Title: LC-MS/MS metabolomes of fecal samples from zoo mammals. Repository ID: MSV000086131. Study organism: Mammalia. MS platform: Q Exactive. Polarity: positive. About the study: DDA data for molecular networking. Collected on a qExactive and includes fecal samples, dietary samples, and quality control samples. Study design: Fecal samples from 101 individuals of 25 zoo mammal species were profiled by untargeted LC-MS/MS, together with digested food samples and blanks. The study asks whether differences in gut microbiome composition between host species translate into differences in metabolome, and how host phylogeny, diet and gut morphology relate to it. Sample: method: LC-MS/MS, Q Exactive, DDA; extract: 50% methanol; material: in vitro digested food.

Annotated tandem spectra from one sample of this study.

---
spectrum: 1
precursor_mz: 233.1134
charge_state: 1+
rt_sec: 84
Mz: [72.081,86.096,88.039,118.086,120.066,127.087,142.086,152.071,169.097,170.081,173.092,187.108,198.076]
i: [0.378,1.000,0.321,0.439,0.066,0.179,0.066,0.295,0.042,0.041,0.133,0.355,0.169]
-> Peaks explained: 118.086 C5H12NO2+, 86.096 C5H12N+, 72.081 C4H10N+. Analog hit: aspartylleucine | CC(C)CC(NC(=O)C(N)CC(=O)O)C(=O)O | [M+H]+ | delta -14.0157 | -CH2. (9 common, 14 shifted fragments) That gives C9H16N2O5 ([M+H]+). Suggests one CH2 fewer (demethylated form or lower homolog). The scaffold is a hypothesis.

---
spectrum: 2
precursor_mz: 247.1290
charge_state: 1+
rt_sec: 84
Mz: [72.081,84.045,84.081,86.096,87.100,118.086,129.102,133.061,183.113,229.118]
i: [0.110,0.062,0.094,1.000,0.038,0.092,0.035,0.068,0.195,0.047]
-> Fragments: 183.113 C9H15N2O2+, 86.096 C5H12N+, 72.081 C4H10N+. C10H19N2O5+; most likely C10H18N2O5 as [M+H]+. No structure assigned. Class: Carboxylic acids and derivatives.
Ranked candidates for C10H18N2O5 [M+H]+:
- 0.14 Ile-Asp, CCC(C)C(N)C(=O)NC(CC(=O)O)C(=O)O
- 0.12 Leu-Asp, CC(C)CC(N)C(=O)NC(CC(=O)O)C(=O)O
- 0.03 Asp-Ile, CCC(C)C(NC(=O)C(N)CC(=O)O)C(=O)O
- 0.71 other

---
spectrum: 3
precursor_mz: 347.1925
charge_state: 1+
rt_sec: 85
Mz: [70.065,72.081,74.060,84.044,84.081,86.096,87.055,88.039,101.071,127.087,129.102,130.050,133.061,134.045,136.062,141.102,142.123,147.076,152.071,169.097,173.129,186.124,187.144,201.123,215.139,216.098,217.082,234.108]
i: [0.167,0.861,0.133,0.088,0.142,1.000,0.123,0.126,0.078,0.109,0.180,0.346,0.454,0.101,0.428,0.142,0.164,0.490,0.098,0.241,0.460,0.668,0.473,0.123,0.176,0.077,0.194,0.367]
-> Main product ions: 186.124 C8H16N3O2+, 147.076 C5H11N2O3+, 86.096 C5H12N+, 72.081 C4H10N+. C14H27N4O6+; most likely C14H26N4O6 as [M+H]+. No structure assigned. Class: Polypeptides.

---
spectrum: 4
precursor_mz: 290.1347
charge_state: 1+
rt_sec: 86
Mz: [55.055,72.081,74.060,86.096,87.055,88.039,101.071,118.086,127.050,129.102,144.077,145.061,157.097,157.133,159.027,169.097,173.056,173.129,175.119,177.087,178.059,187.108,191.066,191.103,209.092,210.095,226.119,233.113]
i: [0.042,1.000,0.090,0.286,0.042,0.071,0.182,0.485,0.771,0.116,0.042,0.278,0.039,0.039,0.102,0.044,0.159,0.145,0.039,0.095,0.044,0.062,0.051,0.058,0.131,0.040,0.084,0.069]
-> Peaks explained: 145.061 C5H9N2O3+, 127.050 C5H7N2O2+, 118.086 C5H12NO2+, 101.071 C4H9N2O+, 86.096 C5H12N+, 72.081 C4H10N+. C11H20N3O6+; most likely C11H19N3O6 as [M+H]+. No structure assigned.
Ranked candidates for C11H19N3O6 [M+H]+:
- 0.47 Gly-Asp-Val, CC(C)C(NC(=O)C(CC(=O)O)NC(=O)CN)C(=O)O
- 0.53 other

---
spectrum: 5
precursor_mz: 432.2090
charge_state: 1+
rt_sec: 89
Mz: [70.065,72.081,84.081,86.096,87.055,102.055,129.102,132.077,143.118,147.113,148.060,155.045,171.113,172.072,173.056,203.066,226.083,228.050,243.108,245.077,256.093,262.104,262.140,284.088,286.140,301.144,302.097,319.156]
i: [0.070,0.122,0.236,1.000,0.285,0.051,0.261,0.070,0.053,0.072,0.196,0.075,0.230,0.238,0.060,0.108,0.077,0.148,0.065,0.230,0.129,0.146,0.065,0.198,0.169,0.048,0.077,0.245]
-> Main product ions: 87.055 C3H7N2O+, 86.096 C5H12N+. C17H30N5O8+; most likely C17H29N5O8 as [M+H]+. No structure assigned. Class: Polypeptides.
Ranked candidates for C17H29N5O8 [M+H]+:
- 0.10 CCC(C)C(N)C(=O)NCC(=O)NC(CC(N)=O)C(=O)NC(CCC(=O)O)C(=O)O (in silico)
- 0.90 other

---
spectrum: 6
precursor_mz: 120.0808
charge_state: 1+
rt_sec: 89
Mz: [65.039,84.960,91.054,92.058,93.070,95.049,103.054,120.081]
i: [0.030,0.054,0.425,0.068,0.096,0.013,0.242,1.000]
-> Fragment formulas: 103.054 C8H7+, 93.070 C7H9+, 91.054 C7H7+, 65.039 C5H5+. Composition C8H10N+; not identified further. May be an in-source fragment.

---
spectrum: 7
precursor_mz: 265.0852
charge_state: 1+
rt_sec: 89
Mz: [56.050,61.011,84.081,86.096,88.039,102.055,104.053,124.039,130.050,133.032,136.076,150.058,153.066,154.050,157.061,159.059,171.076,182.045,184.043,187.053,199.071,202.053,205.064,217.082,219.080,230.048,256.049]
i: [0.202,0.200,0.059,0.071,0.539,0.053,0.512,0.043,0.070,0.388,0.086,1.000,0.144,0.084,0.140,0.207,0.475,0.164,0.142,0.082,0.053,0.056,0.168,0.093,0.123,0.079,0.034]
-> Main product ions: 150.058 C5H12NO2S+, 104.053 C4H10NS+, 88.039 C3H6NO2+. C9H17N2O5S+; most likely C9H16N2O5S as [M+H]+. No structure assigned. Class: Carboxylic acids and derivatives.
Ranked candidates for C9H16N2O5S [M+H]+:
- 0.47 Asp-Met, CSCCC(NC(=O)C(N)CC(=O)O)C(=O)O
- 0.53 other

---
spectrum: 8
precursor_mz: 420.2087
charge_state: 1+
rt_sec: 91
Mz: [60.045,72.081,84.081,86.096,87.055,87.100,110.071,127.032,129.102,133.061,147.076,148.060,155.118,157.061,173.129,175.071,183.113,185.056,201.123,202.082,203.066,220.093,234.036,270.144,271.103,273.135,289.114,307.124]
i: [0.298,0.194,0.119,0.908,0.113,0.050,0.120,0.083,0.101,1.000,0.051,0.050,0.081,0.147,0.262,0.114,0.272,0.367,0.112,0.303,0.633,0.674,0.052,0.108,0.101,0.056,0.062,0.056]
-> Assigned ions: 220.093 C7H14N3O5+, 203.066 C7H11N2O5+, 202.082 C7H12N3O4+, 185.056 C7H9N2O4+, 133.061 C4H9N2O3+, 86.096 C5H12N+. C16H30N5O8+; most likely C16H29N5O8 as [M+H]+. No structure assigned. Class: Polypeptides.
Ranked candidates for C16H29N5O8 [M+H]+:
- 0.15 CC(C)CC(N)C(=O)NC(CO)C(=O)NC(CO)C(=O)NC(CC(N)=O)C(=O)O (in silico)
- 0.03 CCC(C)C(N)C(=O)NC(CO)C(=O)NC(CO)C(=O)NC(CC(N)=O)C(=O)O (in silico)
- 0.82 other

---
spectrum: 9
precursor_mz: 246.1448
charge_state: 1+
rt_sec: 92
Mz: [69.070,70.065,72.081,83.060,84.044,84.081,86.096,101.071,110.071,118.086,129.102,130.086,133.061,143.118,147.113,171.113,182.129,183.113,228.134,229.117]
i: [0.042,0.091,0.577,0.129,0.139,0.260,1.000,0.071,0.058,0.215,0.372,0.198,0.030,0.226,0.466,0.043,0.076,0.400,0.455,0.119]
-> Fragment formulas: 228.134 C10H18N3O3+, 183.113 C9H15N2O2+, 147.113 C6H15N2O2+, 129.102 C6H13N2O+, 86.096 C5H12N+, 72.081 C4H10N+. C10H20N3O4+; most likely C10H19N3O4 as [M+H]+. No structure assigned. Class: Carboxylic acids and derivatives.

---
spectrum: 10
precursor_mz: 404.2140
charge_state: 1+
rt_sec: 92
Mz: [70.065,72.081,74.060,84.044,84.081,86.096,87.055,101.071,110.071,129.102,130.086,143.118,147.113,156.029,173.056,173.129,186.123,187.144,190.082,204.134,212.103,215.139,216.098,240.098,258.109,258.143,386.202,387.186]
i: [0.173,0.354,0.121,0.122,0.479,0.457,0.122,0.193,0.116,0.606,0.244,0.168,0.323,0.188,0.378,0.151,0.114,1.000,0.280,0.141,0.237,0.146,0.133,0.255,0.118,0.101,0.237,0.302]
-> Main product ions: 187.144 C9H19N2O2+, 173.056 C6H9N2O4+, 129.102 C6H13N2O+, 86.096 C5H12N+, 84.081 C5H10N+, 72.081 C4H10N+. C16H30N5O7+; most likely C16H29N5O7 as [M+H]+. No structure assigned. Class: Polypeptides.

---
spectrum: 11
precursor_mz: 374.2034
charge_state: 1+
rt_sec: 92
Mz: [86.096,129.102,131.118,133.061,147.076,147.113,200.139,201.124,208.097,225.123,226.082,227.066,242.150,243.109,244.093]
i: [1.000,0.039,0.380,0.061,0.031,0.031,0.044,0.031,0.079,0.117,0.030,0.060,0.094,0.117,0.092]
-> Main product ions: 244.093 C9H14N3O5+, 243.109 C9H15N4O4+, 242.150 C11H20N3O3+, 225.123 C11H17N2O3+, 131.118 C6H15N2O+, 86.096 C5H12N+. C15H28N5O6+; most likely C15H27N5O6 as [M+H]+. No structure assigned. Class: Polypeptides.

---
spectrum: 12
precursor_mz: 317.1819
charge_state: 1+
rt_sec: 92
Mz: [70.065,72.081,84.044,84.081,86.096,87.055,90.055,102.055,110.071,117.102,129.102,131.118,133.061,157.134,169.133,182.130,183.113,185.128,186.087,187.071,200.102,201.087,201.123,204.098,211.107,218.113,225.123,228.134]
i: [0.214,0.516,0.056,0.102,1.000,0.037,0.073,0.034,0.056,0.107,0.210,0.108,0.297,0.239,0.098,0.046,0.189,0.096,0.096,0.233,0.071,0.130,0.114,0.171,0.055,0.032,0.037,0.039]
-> Fragments: 187.071 C7H11N2O4+, 157.134 C8H17N2O+, 133.061 C4H9N2O3+, 86.096 C5H12N+, 72.081 C4H10N+, 70.065 C4H8N+. C13H25N4O5+; most likely C13H24N4O5 as [M+H]+. No structure assigned.

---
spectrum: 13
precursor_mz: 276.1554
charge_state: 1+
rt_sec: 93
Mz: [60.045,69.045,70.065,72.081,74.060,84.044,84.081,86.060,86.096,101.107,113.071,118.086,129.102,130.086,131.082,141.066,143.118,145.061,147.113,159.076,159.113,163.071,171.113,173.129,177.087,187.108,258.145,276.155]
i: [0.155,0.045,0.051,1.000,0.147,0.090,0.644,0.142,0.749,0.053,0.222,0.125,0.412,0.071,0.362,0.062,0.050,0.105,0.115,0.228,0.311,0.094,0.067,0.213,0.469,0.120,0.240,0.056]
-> Peaks explained: 177.087 C6H13N2O4+, 86.096 C5H12N+, 84.081 C5H10N+, 72.081 C4H10N+. C11H22N3O5+; most likely C11H21N3O5 as [M+H]+. No structure assigned.

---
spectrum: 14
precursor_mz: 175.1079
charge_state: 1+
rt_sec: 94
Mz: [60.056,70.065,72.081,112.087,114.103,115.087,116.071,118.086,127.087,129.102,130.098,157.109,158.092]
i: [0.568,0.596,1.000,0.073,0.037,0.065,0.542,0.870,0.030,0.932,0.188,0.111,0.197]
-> The precursor loses CH2O2 (formic acid (or H2O + CO)) to 129.102. Diagnostic: 72.081 valine immonium. [M+H]+ of C7H14N2O3. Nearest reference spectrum Gly-Val, CC(C)C(N=C(O)CN)C(=O)O; the fit is partial, so an isomer is as likely. Compound class: Organic acids and derivatives / Carboxylic acids and derivatives.

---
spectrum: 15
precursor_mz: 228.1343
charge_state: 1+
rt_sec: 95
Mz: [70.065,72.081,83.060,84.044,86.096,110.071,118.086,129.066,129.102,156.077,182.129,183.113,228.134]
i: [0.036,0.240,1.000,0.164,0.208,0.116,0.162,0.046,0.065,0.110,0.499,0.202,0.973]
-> Assigned ions: 182.129 C9H16N3O+, 83.060 C4H7N2+, 72.081 C4H10N+. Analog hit: Pyroglutamylvaline | CC(C)C(NC(=O)C1CCC(=O)N1)C(=O)O | [M+H]+ | delta -0.9840 | +HN -O. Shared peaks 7, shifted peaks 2. That gives C10H17N3O3 ([M+H]+). The link is tentative. May be an in-source fragment of 9.

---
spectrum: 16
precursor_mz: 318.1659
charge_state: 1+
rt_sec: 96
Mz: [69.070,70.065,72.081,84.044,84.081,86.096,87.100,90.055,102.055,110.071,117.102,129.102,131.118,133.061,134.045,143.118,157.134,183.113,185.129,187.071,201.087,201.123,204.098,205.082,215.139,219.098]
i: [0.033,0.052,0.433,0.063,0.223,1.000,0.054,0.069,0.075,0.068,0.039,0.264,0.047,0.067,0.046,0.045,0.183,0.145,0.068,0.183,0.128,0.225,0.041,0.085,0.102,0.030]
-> Assigned ions: 201.123 C9H17N2O3+, 129.102 C6H13N2O+, 86.096 C5H12N+, 72.081 C4H10N+. C13H24N3O6+; most likely C13H23N3O6 as [M+H]+. No structure assigned.

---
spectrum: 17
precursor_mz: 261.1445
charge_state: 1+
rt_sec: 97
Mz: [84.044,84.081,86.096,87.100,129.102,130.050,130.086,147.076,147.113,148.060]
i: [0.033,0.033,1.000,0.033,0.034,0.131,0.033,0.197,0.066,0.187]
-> Marker ions: 86.096 leucine/isoleucine immonium. Leu-Glu, C11H20N2O5, [M+H]+, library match (level 2). SMILES CC(C)CC(N)C(=O)NC(CCC(=O)O)C(=O)O No standard was run, so an isomer is possible. Compound class: Carboxylic acids and derivatives.

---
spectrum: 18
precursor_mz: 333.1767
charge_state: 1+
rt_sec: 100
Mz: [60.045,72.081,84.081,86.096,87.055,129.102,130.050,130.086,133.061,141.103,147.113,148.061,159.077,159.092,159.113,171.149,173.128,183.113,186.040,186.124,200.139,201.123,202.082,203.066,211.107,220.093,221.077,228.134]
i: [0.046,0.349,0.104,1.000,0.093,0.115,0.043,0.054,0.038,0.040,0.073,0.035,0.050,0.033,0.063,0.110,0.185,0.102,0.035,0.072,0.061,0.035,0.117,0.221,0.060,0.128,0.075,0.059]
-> Peaks explained: 220.093 C7H14N3O5+, 203.066 C7H11N2O5+, 202.082 C7H12N3O4+, 173.128 C8H17N2O2+, 86.096 C5H12N+, 72.081 C4H10N+. Composition C13H25N4O6+; not identified further. Class: Polypeptides.

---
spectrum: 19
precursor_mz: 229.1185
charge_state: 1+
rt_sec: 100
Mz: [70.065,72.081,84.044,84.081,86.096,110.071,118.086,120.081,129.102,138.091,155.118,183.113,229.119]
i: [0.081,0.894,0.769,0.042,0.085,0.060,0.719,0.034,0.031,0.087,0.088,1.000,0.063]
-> Main product ions: 183.113 C9H15N2O2+, 118.086 C5H12NO2+, 84.044 C4H6NO+, 72.081 C4H10N+. Composition C10H17N2O4+; not identified further. Class: Carboxylic acids and derivatives.
Ranked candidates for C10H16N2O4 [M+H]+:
- 0.29 Pyroglutamylvaline, CC(C)C(NC(=O)C1CCC(=O)N1)C(=O)O
- 0.07 3-(3,6-dioxo-5-propan-2-ylpiperazin-2-yl)propanoic acid, CC(C)C1NC(=O)C(CCC(=O)O)NC1=O
- 0.64 other

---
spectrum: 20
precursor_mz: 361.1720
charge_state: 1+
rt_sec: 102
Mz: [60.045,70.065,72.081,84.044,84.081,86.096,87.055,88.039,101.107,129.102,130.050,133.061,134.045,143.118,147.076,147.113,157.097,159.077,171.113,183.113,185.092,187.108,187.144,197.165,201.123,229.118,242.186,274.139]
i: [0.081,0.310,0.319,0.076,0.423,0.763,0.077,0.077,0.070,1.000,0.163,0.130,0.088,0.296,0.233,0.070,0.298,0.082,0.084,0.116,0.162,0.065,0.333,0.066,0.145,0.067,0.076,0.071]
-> Peaks explained: 187.144 C9H19N2O2+, 129.102 C6H13N2O+, 86.096 C5H12N+, 84.081 C5H10N+. C14H25N4O7+; most likely C14H24N4O7 as [M+H]+. No structure assigned.
